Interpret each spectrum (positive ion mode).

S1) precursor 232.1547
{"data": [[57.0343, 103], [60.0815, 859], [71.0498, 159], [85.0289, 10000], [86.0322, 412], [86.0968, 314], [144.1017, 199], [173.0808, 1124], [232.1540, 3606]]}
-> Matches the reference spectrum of CAR 4:0: C11H21NO4, ion [M+H]+. Branching and the place of the chain on the backbone are not determined. Compound class: acylcarnitine. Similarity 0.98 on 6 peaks. It comes off at 71 s.
Peak assignments: 232.1540 C11H22NO4+ precursor | 173.0808 C8H13O4+ (loss of C3H9N) | 144.1017 C7H14NO2+ (loss of C4H8O2) | 85.0289 C4H5O2+ | 71.0498 C4H7O+ | 60.0815 C3H10N+

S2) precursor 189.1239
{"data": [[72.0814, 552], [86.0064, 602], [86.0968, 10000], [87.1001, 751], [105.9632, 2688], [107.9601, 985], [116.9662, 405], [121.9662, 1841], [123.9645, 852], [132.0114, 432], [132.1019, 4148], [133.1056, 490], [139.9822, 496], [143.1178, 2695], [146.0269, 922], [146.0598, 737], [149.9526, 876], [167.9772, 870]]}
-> Likely formula C8H16N2O3 ([M+H]+, ion C8H17N2O3+). Class: Carboxylic acids and derivatives. It comes off at 58 s.
Chance of each structure for C8H16N2O3 [M+H]+: Gly-Leu, CC(C)CC(NC(=O)CN)C(=O)O, p=0.33 | Gly-Ile, CCC(C)C(NC(=O)CN)C(=O)O, p=0.08 | other, p=0.59
Peak assignments: 143.1178 C7H15N2O+ (loss of CH2O2) | 132.1019 C6H14NO2+ (loss of C2H3NO) | 86.0968 C5H12N+ | 72.0814 C4H10N+

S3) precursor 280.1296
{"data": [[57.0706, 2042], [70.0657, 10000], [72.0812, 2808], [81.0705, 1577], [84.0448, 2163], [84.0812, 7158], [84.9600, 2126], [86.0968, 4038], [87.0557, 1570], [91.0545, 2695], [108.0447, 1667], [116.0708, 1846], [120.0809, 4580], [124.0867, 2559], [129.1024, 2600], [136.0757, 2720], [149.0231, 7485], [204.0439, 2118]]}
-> Formula C13H17N3O4 ([M+H]+), rings plus double bonds: 7. No structure assigned. It comes off at 66 s.
Peak assignments: 149.0231 C8H5O3+ | 136.0757 C8H10NO+ | 129.1024 C6H13N2O+ | 124.0867 C6H10N3+ | 120.0809 C8H10N+ | 116.0708 C5H10NO2+ | 108.0447 C6H6NO+ | 91.0545 C7H7+ | 87.0557 C3H7N2O+ | 86.0968 C5H12N+ | 84.0812 C5H10N+ | 84.0448 C4H6NO+ | 81.0705 C6H9+ | 72.0812 C4H10N+ | 70.0657 C4H8N+ | 57.0706 C4H9+

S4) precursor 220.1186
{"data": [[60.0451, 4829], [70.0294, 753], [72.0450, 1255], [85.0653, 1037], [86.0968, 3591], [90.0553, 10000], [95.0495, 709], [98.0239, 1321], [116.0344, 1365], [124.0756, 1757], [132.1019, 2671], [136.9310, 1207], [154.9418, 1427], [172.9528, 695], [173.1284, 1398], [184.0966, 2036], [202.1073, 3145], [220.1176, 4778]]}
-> Level 3: C9H17NO5 | [M+H]+ | pantothenic acid or isomer | CC(C)(CO)C(O)C(=O)NCCC(=O)O. Belongs to Organic oxygen compounds > Organooxygen compounds. It comes off at 48 s.
Peak assignments: 220.1176 C9H18NO5+ precursor | 202.1073 C9H16NO4+ (loss of H2O) | 184.0966 C9H14NO3+ (loss of 2 H2O) | 124.0756 C7H10NO+ (loss of C2H8O4) | 116.0344 C4H6NO3+ | 98.0239 C4H4NO2+ | 95.0495 C6H7O+ | 90.0553 C3H8NO2+ | 86.0968 C5H12N+ | 85.0653 C5H9O+ | 72.0450 C3H6NO+ | 70.0294 C3H4NO+

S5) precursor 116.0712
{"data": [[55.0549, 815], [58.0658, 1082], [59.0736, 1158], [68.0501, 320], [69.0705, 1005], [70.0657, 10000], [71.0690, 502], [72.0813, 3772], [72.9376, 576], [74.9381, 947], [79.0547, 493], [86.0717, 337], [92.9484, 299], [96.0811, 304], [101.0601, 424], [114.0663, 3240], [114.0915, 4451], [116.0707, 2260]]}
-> Likely formula C5H9NO2 ([M+H]+, ion C5H10NO2+). Class: Carboxylic acids and derivatives. It comes off at 81 s.
Chance of each structure for C5H9NO2 [M+H]+: Proline, O=C(O)C1CCCN1, p=0.33 | 2-imino-3-methylbutanoic acid, CC(C)C(=N)C(=O)O, p=0.04 | 2-(prop-1-enylamino)acetic acid, CC=CNCC(=O)O, p=0.03 | other, p=0.60
Peak assignments: 116.0707 C5H10NO2+ precursor | 72.0813 C4H10N+ (loss of CO2) | 70.0657 C4H8N+ (loss of CH2O2) | 58.0658 C3H8N+ (loss of C2H2O2) | 55.0549 C4H7+ (loss of CH3NO2)

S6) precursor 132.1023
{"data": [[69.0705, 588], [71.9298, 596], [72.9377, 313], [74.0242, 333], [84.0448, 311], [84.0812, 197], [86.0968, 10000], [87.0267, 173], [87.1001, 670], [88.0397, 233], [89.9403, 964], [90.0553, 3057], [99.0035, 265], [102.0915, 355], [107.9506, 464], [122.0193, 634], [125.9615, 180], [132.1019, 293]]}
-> Ion formula C6H14NO2+; adduct and structure open. Class: Carboxylic acids and derivatives. May be an in-source fragment. It comes off at 55 s.
Peak assignments: 132.1019 C6H14NO2+ precursor | 90.0553 C3H8NO2+ (loss of C3H6) | 86.0968 C5H12N+ (loss of CH2O2) | 69.0705 C5H9+ (loss of CH5NO2)

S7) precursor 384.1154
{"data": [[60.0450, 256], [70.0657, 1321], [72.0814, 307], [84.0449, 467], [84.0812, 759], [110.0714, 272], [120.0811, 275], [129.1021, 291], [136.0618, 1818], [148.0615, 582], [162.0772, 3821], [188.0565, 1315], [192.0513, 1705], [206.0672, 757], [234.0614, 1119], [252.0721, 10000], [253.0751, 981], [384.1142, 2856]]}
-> [M+H]+, C14H17N5O8, C1(n2cnc3c(NC(CC(=O)O)C(=O)O)ncnc32)OC(CO)C(O)C1O, S-N6-succinyladenosine [level 2]. Compound class: Purine nucleosides. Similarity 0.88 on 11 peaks. It comes off at 60 s.
Peak assignments: 384.1142 C14H18N5O8+ precursor | 234.0614 C8H12NO7+

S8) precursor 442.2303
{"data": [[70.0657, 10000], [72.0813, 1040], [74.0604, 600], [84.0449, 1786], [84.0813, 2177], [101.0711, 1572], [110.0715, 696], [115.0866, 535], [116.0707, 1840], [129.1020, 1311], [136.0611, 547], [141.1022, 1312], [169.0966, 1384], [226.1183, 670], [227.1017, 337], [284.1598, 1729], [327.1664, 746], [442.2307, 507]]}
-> Likely formula C19H31N5O7 ([M+H]+, ion C19H32N5O7+). Class: Polypeptides. It comes off at 64 s.
Peak assignments: 442.2307 C19H32N5O7+ precursor | 327.1664 C14H23N4O5+ | 284.1598 C13H22N3O4+ | 226.1183 C10H16N3O3+ | 141.1022 C7H13N2O+ | 129.1020 C6H13N2O+ | 116.0707 C5H10NO2+ | 115.0866 C5H11N2O+ | 110.0715 C5H8N3+ | 101.0711 C4H9N2O+ | 84.0813 C5H10N+ | 84.0449 C4H6NO+ | 74.0604 C3H8NO+ | 72.0813 C4H10N+ | 70.0657 C4H8N+

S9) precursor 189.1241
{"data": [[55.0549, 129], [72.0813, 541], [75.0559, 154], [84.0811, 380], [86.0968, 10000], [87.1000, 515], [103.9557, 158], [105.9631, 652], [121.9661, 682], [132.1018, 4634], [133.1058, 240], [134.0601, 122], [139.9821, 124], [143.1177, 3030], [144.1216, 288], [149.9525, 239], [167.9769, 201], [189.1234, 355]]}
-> Ion formula C8H17N2O3+; adduct and structure open. Class: Carboxylic acids and derivatives. It comes off at 51 s.
Peak assignments: 189.1234 C8H17N2O3+ precursor | 143.1177 C7H15N2O+ (loss of CH2O2) | 132.1018 C6H14NO2+ (loss of C2H3NO) | 86.0968 C5H12N+ | 72.0813 C4H10N+

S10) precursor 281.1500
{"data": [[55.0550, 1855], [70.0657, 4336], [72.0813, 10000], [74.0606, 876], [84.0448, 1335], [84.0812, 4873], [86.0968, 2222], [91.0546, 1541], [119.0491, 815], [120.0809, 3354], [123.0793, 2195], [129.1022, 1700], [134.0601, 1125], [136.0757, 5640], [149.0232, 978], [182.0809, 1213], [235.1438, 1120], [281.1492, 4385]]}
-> Likely formula C14H20N2O4 ([M+H]+, ion C14H21N2O4+). Class: Carboxylic acids and derivatives. It comes off at 53 s.
Chance of each structure for C14H20N2O4 [M+H]+: Val-Tyr, CC(C)C(N)C(=O)NC(Cc1ccc(O)cc1)C(=O)O, p=0.17 | Tyrosyl-Valine, CC(C)C(NC(=O)C(N)Cc1ccc(O)cc1)C(=O)O, p=0.04 | other, p=0.79
Peak assignments: 281.1492 C14H21N2O4+ precursor | 235.1438 C13H19N2O2+ (loss of CH2O2) | 182.0809 C9H12NO3+ (loss of C5H9NO) | 149.0232 C8H5O3+ | 136.0757 C8H10NO+ | 134.0601 C8H8NO+ | 129.1022 C6H13N2O+ | 120.0809 C8H10N+ | 119.0491 C8H7O+ | 91.0546 C7H7+ | 86.0968 C5H12N+ | 84.0812 C5H10N+ | 84.0448 C4H6NO+ | 74.0606 C3H8NO+ | 72.0813 C4H10N+ | 70.0657 C4H8N+ | 55.0550 C4H7+

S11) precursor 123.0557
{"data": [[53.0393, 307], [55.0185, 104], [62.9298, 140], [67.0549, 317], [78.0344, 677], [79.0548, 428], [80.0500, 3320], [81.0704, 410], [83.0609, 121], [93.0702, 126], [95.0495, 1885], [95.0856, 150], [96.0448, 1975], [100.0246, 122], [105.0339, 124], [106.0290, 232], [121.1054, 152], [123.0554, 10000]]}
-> [M+H]+ of C6H6N2O. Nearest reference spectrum Nicotinamide, NC(=O)c1cccnc1; the fit is partial, so an isomer is as likely. Alternative with the same formula: Isonicotinamide (NC(=O)c1ccncc1). Class: Organoheterocyclic compounds > Pyridines and derivatives. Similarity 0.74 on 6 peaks. It comes off at 71 s.
Peak assignments: 123.0554 C6H7N2O+ precursor | 106.0290 C6H4NO+ (loss of NH3) | 96.0448 C5H6NO+ (loss of HCN) | 80.0500 C5H6N+ (loss of HNCO) | 78.0344 C5H4N+ (loss of CH3NO) | 53.0393 C4H5+ (loss of C2H2N2O)

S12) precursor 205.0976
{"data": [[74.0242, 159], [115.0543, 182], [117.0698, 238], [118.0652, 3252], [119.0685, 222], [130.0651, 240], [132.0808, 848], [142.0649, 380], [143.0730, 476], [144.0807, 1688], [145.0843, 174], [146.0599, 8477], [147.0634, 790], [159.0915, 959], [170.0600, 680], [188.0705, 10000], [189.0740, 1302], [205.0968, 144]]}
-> Level 2: Tryptophan | C11H12N2O2 | [M+H]+ | NC(Cc1c[nH]c2ccccc12)C(=O)O. Compound class: Organoheterocyclic compounds > Indoles and derivatives. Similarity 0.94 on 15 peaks. It comes off at 75 s.
Peak assignments: 205.0968 C11H13N2O2+ precursor | 188.0705 C11H10NO2+ (loss of NH3) | 170.0600 C11H8NO+ (loss of H2O + NH3) | 159.0915 C10H11N2+ tryptophan immonium | 146.0599 C9H8NO+ (loss of C2H5NO) | 144.0807 C10H10N+ (loss of CH3NO2) | 142.0649 C10H8N+ (loss of CH5NO2) | 132.0808 C9H10N+ from *Cc1c[nH]c2ccccc12 | 130.0651 C9H8N+ indolylmethyl (quinolinium) | 118.0652 C8H8N+ from *c1c[nH]c2ccccc12 | 117.0698 C9H9+ (loss of C2H4N2O2) | 115.0543 C9H7+ (loss of C2H6N2O2) | 74.0242 C2H4NO2+

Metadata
Acquired on: Q Exactive Plus
Method: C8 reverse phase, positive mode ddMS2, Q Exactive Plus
Run type: pooled QC
Study: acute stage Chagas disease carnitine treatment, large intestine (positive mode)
